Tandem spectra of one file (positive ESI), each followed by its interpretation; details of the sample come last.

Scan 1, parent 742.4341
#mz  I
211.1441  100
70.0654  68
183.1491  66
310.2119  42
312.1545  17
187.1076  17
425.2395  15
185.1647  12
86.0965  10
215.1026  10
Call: Ion C34H60N7O11+, likely [M+H]+ of C34H59N7O11; structure open. Class: Carboxylic acids and derivatives. It comes off at 195 s.
Peak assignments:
  310.2119 C16H28N3O3+
  215.1026 C9H15N2O4+
  211.1441 C11H19N2O2+
  187.1076 C8H15N2O3+
  185.1647 C10H21N2O+
  183.1491 C10H19N2O+
  86.0965 C5H12N+
  70.0654 C4H8N+

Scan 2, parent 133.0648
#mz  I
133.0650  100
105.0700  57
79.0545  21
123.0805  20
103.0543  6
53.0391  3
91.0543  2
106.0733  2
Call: The ion is C9H9O+. Class: Benzene and substituted derivatives. It comes off at 249 s.
Peak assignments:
  133.0650 C9H9O+ precursor
  105.0700 C8H9+
  103.0543 C8H7+
  91.0543 C7H7+
  79.0545 C6H7+
  53.0391 C4H5+

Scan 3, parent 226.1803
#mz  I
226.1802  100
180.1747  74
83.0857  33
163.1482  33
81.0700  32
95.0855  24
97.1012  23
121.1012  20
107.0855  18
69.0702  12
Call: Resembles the [M+H-H2O]+ spectrum of FA 13:1;O2 (m/z 227.1642); the precursor differs by +HN -O. That gives C13H24NO2+. Most simply O replaced by NH (such as acid to amide), position undetermined. The scaffold is a hypothesis. It comes off at 260 s.
Peak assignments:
  226.1802 C13H24NO2+ precursor
  180.1747 C12H22N+
  163.1482 C12H19+
  121.1012 C9H13+
  107.0855 C8H11+
  97.1012 C7H13+
  95.0855 C7H11+
  83.0857 C6H11+
  81.0700 C6H9+
  69.0702 C5H9+

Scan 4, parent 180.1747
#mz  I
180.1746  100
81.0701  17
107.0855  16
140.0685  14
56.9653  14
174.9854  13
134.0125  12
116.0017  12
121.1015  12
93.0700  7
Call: The ion is C12H22N+. May be an in-source fragment. It comes off at 260 s.
Peak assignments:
  180.1746 C12H22N+ precursor
  121.1015 C9H13+
  107.0855 C8H11+
  93.0700 C7H9+
  81.0701 C6H9+

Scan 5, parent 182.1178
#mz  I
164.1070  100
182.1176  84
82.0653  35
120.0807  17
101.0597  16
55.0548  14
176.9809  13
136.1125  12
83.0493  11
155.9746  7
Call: Ion C10H16NO2+, likely [M+H]+ of C10H15NO2; structure open. It comes off at 234 s.
Structure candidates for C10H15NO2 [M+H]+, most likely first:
  0.06 Cc1cccn1CCCCC(=O)O (in silico)
  0.05 5-(3-methyl-1H-pyrrol-2-yl)pentanoic acid, Cc1cc[nH]c1CCCCC(=O)O
  0.05 5-(3-methylpyrrol-1-yl)pentanoic acid, Cc1ccn(CCCCC(=O)O)c1
  0.84 none of these
Peak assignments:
  182.1176 C10H16NO2+ precursor
  164.1070 C10H14NO+
  136.1125 C9H14N+
  120.0807 C8H10N+
  101.0597 C5H9O2+
  83.0493 C5H7O+
  82.0653 C5H8N+
  55.0548 C4H7+

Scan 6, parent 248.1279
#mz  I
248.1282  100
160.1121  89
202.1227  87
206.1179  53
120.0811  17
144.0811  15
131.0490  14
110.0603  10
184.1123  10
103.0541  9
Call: Ion C14H18NO3+, likely [M+H]+ of C14H17NO3; structure open. Class: Carboxylic acids and derivatives. It comes off at 239 s.
Structure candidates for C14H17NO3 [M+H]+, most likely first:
  0.44 2-(4-oxopent-2-en-2-ylamino)-3-phenylpropanoic acid, CC(=O)C=C(C)NC(Cc1ccccc1)C(=O)O
  0.56 none of these
Peak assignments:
  248.1282 C14H18NO3+ precursor
  206.1179 C12H16NO2+
  202.1227 C13H16NO+
  184.1123 C13H14N+
  160.1121 C11H14N+
  144.0811 C10H10N+
  131.0490 C9H7O+
  120.0811 C8H10N+
  110.0603 C6H8NO+
  103.0541 C8H7+

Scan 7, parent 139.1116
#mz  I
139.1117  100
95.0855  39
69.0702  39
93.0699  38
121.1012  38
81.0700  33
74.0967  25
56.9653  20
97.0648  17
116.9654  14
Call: The ion is C9H15O+. It comes off at 199 s.
Peak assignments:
  139.1117 C9H15O+ precursor
  121.1012 C9H13+
  97.0648 C6H9O+
  95.0855 C7H11+
  93.0699 C7H9+
  81.0700 C6H9+
  69.0702 C5H9+

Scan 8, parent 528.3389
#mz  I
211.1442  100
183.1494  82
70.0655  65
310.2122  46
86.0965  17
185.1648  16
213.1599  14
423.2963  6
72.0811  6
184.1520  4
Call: Ion C25H46N5O7+, likely [M+H]+ of C25H45N5O7; structure open. It comes off at 213 s.
Peak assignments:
  423.2963 C22H39N4O4+
  310.2122 C16H28N3O3+
  213.1599 C11H21N2O2+
  211.1442 C11H19N2O2+
  185.1648 C10H21N2O+
  183.1494 C10H19N2O+
  86.0965 C5H12N+
  72.0811 C4H10N+
  70.0655 C4H8N+

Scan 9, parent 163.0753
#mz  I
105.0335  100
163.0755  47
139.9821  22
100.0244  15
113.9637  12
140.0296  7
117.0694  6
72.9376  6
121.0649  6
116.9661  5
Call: The ion is C10H11O2+. It comes off at 249 s.
Structure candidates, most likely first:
  0.05 3-hydroxypropyl benzoate, O=C(OCCCO)c1ccccc1 as [M+H-H2O]+
  0.05 Benzoylacetone, CC(=O)CC(=O)c1ccccc1 as [M+H]+
  0.04 Allyl benzoate, C=CCOC(=O)c1ccccc1 as [M+H]+
  0.86 none of these
Peak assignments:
  163.0755 C10H11O2+ precursor
  121.0649 C8H9O+
  117.0694 C9H9+
  105.0335 C7H5O+

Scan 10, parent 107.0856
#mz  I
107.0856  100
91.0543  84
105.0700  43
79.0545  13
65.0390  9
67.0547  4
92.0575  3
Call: The ion is C8H11+. It comes off at 249 s.
Peak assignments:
  107.0856 C8H11+ precursor
  91.0543 C7H7+
  79.0545 C6H7+
  67.0547 C5H7+
  65.0390 C5H5+

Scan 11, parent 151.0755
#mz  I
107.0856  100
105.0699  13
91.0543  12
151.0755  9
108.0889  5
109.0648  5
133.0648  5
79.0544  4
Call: Ion C9H11O2+, likely [M+H]+ of C9H10O2; structure open. Class: Benzene and substituted derivatives. It comes off at 248 s.
Structure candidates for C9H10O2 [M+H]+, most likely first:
  0.23 3,4-Dimethylbenzoic acid, Cc1ccc(C(=O)O)cc1C
  0.09 Hydrocinnamic acid, O=C(O)CCc1ccccc1
  0.08 3,5-dimethylbenzoic acid, Cc1cc(C)cc(C(=O)O)c1
  0.07 2,3-dimethylbenzoic acid, Cc1cccc(C(=O)O)c1C
  0.05 2,4-dimethylbenzoic acid, Cc1ccc(C(=O)O)c(C)c1
  0.48 none of these
Peak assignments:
  151.0755 C9H11O2+ precursor
  133.0648 C9H9O+
  109.0648 C7H9O+
  107.0856 C8H11+
  105.0699 C8H9+
  91.0543 C7H7+

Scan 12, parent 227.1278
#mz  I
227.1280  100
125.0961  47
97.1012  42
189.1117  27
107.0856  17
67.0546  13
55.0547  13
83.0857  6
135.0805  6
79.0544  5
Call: The ion is C12H19O4+. It comes off at 188 s.
Peak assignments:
  227.1280 C12H19O4+ precursor
  189.1117 C9H17O4+
  135.0805 C9H11O+
  125.0961 C8H13O+
  107.0856 C8H11+
  97.1012 C7H13+
  83.0857 C6H11+
  79.0544 C6H7+
  67.0546 C5H7+
  55.0547 C4H7+

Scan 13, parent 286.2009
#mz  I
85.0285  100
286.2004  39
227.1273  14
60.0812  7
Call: acylcarnitine; CAR 8:1; C15H27NO4; [M+H]+. It comes off at 205 s.
Peak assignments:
  286.2004 C15H28NO4+ precursor
  227.1273 C12H19O4+
  85.0285 C4H5O2+
  60.0812 C3H10N+

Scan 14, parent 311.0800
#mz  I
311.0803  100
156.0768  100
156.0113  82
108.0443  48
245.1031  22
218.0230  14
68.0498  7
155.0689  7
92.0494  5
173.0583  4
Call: C12H14N4O4S, seen as [M+H]+. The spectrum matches Sulfadimethoxine, COc1cc(NS(=O)(=O)c2ccc(N)cc2)nc(OC)n1 (MSI level 2). The spectrum does not separate it from Sulfadoxine (COc1ncnc(NS(=O)(=O)c2ccc(N)cc2)c1OC). Compound class: Benzenoids > Benzene and substituted derivatives. It comes off at 215 s.
Peak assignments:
  311.0803 C12H15N4O4S+ precursor
  245.1031 C12H13N4O2+
  218.0230 C6H8N3O4S+
  156.0768 C6H10N3O2+
  156.0113 C6H6NO2S+
  108.0443 C6H6NO+
  92.0494 C6H6N+

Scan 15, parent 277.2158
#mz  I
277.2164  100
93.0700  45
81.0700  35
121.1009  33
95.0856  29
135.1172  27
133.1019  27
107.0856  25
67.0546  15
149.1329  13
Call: The ion is C18H29O2+. Class: Fatty Acyls. It comes off at 263 s.
Peak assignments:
  277.2164 C18H29O2+ precursor
  149.1329 C11H17+
  135.1172 C10H15+
  133.1019 C10H13+
  121.1009 C9H13+
  107.0856 C8H11+
  95.0856 C7H11+
  93.0700 C7H9+
  81.0700 C6H9+
  67.0546 C5H7+

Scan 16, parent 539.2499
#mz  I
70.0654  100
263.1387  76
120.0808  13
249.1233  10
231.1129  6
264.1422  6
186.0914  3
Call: The ion is C28H35N4O7+. Class: Polypeptides. It comes off at 209 s.
Peak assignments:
  263.1387 C14H19N2O3+
  249.1233 C13H17N2O3+
  231.1129 C13H15N2O2+
  120.0808 C8H10N+
  70.0654 C4H8N+

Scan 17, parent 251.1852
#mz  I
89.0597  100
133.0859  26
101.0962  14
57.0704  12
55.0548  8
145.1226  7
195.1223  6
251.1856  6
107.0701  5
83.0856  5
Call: [M+H]+ of Tetraethyleneglycol monobutyl ether (C12H26O5); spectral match. CCCCOCCOCCOCCOCCO. It comes off at 208 s.
Peak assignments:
  251.1856 C12H27O5+ precursor
  195.1223 C8H19O5+
  145.1226 C8H17O2+
  133.0859 C6H13O3+
  107.0701 C4H11O3+
  101.0962 C6H13O+
  89.0597 C4H9O2+
  83.0856 C6H11+
  57.0704 C4H9+
  55.0548 C4H7+

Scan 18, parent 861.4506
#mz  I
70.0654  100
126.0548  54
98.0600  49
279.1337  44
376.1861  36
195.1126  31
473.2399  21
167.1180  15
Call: Ion C44H61N8O10+, likely [M+H]+ of C44H60N8O10; structure open. It comes off at 191 s.
Structure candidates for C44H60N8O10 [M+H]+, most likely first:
  0.22 O=C(O)C(Cc1ccc(O)cc1)NC(=O)C1CCCN1C(=O)C1CCCN1C(=O)C1CCCN1C(=O)C1CCCN1C(=O)C1CCCN1C(=O)C1CCCN1C(=O)C1CCCN1 (in silico)
  0.78 none of these
Peak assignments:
  376.1861 C19H26N3O5+
  279.1337 C14H19N2O4+
  195.1126 C10H15N2O2+
  167.1180 C9H15N2O+
  126.0548 C6H8NO2+
  98.0600 C5H8NO+
  70.0654 C4H8N+

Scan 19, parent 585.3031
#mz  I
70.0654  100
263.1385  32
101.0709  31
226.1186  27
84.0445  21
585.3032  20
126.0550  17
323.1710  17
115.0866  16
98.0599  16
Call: Ion C29H41N6O7+, likely [M+H]+ of C29H40N6O7; structure open. Class: Polypeptides. It comes off at 214 s.
Structure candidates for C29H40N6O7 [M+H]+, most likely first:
  0.22 NC(=O)CCC(NC(=O)C1CCCN1C(=O)C1CCCN1)C(=O)N1CCCC1C(=O)NC(Cc1ccccc1)C(=O)O (in silico)
  0.78 none of these
Peak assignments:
  585.3032 C29H41N6O7+ precursor
  323.1710 C15H23N4O4+
  263.1385 C14H19N2O3+
  226.1186 C10H16N3O3+
  126.0550 C6H8NO2+
  115.0866 C5H11N2O+
  101.0709 C4H9N2O+
  98.0599 C5H8NO+
  84.0445 C4H6NO+
  70.0654 C4H8N+

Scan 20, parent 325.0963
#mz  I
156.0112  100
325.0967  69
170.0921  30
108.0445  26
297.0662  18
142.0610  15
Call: Ion C13H17N4O4S+, likely [M+H]+ of C13H16N4O4S; structure open. Class: Benzene and substituted derivatives. It comes off at 244 s.
Structure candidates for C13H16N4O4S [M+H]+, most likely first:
  0.09 CCOc1nc(NS(=O)(=O)c2ccc(N)cc2)cc(OC)n1 (in silico)
  0.05 CCOc1cc(NS(=O)(=O)c2ccc(N)cc2)nc(OC)n1 (in silico)
  0.03 CCOc1cc(OC)nc(NS(=O)(=O)c2ccc(N)cc2)n1 (in silico)
  0.83 none of these
Peak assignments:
  325.0967 C13H17N4O4S+ precursor
  297.0662 C11H13N4O4S+
  170.0921 C7H12N3O2+
  156.0112 C6H6NO2S+
  142.0610 C5H8N3O2+
  108.0445 C6H6NO+

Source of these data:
Sample origin: Homo sapiens
Mass spectrometer: Q Exactive
Time: 16:00 h
Material: saliva
Extract: 80% methanol
Project: SEED - Saliva Dataset
